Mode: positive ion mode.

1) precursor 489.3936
big peaks, above 50% of base peak: m/z 305.2473 [C20H33O2+]; 287.2365 [C20H31O+]; 269.2256 [C20H29+]; 149.1315
mid-size peaks, 10-50%: m/z 487.3618; 288.2415; 245.2265 [C18H29+]; 221.1532 [C14H21O2+]; 203.1799; 171.1164 [C13H15+]; 167.1426 [C11H19O+]; 161.1312; 157.1002; 147.1157 [C11H15+]
Assignment: C31H52O4, seen as [M+H]+: *OC(CCCCCCCC)CC(=O)O with * = one 20:4 acyl chain. RT = 6.3 min

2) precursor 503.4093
big peaks, above 50% of base peak: m/z 305.2473 [C20H33O2+]; 287.2371 [C20H31O+]; 269.2265 [C20H29+]
mid-size peaks, 10-50%: m/z 501.3741; 306.2479; 221.1534 [C14H21O2+]; 203.1777 [C15H23+]; 185.1311 [C14H17+]; 181.1573 [C12H21O+]; 177.1639 [C13H21+]; 175.1454; 163.1466 [C12H19+]; 161.0968; 147.1162 [C11H15+]
Assignment: C32H54O4, seen as [M+H]+: *OC(CCCCCCCCC)CC(=O)O with * = one 20:4 acyl chain. The chain is known only by its carbons and double bonds. RT = 6.5 min

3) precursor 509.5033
big peaks, above 50% of base peak: m/z 299.3054 [C18H39N2O+]; 282.2791 [C18H36NO+]
mid-size peaks, 10-50%: m/z 300.3083; 283.2817
small peaks, below 10%: m/z 509.5039 [precursor]; 228.2331; 211.2050 [C14H27O+]
Assignment: Likely formula C32H64N2O2 ([M+H]+, ion C32H65N2O2+). Class: Fatty Acyls. RT = 6.5 min.
Possible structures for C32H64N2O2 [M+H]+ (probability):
- N-[4-(tetradecanoylamino)butyl]tetradecanamide, CCCCCCCCCCCCCC(=O)NCCCCNC(=O)CCCCCCCCCCCCC, p=49%
- not listed, p=51%

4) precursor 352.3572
big peaks, above 50% of base peak: m/z 312.3251 [C20H42NO+ (loss of C3H4)]
mid-size peaks, 10-50%: m/z 352.3565 [precursor]; 313.3299
small peaks, below 10%: m/z 293.1390; 279.1258; 165.0715; 145.0965
Assignment: Composition C23H46NO+; not identified further. RT = 6.5 min

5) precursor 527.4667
big peaks, above 50% of base peak: m/z 265.2521 [C18H33O+]; 247.2419 [C18H31+]
mid-size peaks, 10-50%: m/z 266.2573; 248.2461; 177.1633 [C13H21+]; 163.1447; 149.1318
small peaks, below 10%: m/z 226.2202; 205.1967; 191.1796 [C14H23+]; 181.1593; 165.1622; 153.1259 [C10H17O+]; 151.1479 [C11H19+]
Assignment: Composition C32H63O5+; not identified further. Class: Fatty Acyls. RT = 6.6 min

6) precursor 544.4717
big peaks, above 50% of base peak: m/z 287.2361 [C20H31O+]; 269.2263 [C20H29+]; 240.2318 [C15H30NO+]; 223.2054 [C15H27O+]; 205.1944 [C15H25+]; 203.1789 [C15H23+]
mid-size peaks, 10-50%: m/z 258.2415 [C15H32NO2+]; 205.0829; 175.1464; 171.1164 [C13H15+]; 157.1005; 149.1317; 147.1160 [C11H15+]; 145.1004
Assignment: Ion formula probably C35H62NO3+. RT = 6.7 min

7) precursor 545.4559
big peaks, above 50% of base peak: m/z 287.2365 [C20H31O+]; 269.2260 [C20H29+]; 203.1793 [C15H23+]
mid-size peaks, 10-50%: m/z 305.2468 [C20H33O2+]; 245.2255 [C18H29+]; 189.1631 [C14H21+]; 185.1315 [C14H17+]; 175.1465; 171.1162 [C13H15+]; 161.1313; 157.1008; 149.1315; 147.1161 [C11H15+]; 145.1004
Assignment: C35H60O4, seen as [M+H]+: *OCCCCCCCCCCCCCCC(=O)O with * = one 20:4 acyl chain. RT = 6.8 min

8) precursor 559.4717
big peaks, above 50% of base peak: m/z 287.2367 [C20H31O+]
mid-size peaks, 10-50%: m/z 541.4625; 305.2464 [C20H33O2+]; 288.2403; 269.2264 [C20H29+]; 245.2255 [C18H29+]; 203.1790 [C15H23+]; 189.1634 [C14H21+]; 185.1313 [C14H17+]; 171.1158 [C13H15+]; 161.1312; 157.1000; 149.0951 [C10H13O+]; 147.1166 [C11H15+]
Assignment: Composition C36H63O4+; not identified further. Class: Fatty Acyls. RT = 7.1 min

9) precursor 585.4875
big peaks, above 50% of base peak: m/z 263.2356 [C18H31O+]; 245.2264 [C18H29+]; 175.1472 [C13H19+]; 161.1313; 147.1151
mid-size peaks, 10-50%: m/z 305.2480; 303.2312 [C20H31O2+]; 246.2278; 189.1630 [C14H21+]; 179.1407; 177.1628 [C13H21+]; 165.1265 [C11H17O+]; 163.1461; 149.1309
Assignment: Composition C38H65O4+; not identified further. Class: Fatty Acyls. RT = 7.1 min

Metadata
Instrument: maXis
Run type: standard
Method: LC-MS/MS, maXis Q-ToF, positive mode
Material: synthetic acyl ester mixture with fatty acid C20:4
Title: Synthetic mixtures of acyl esters
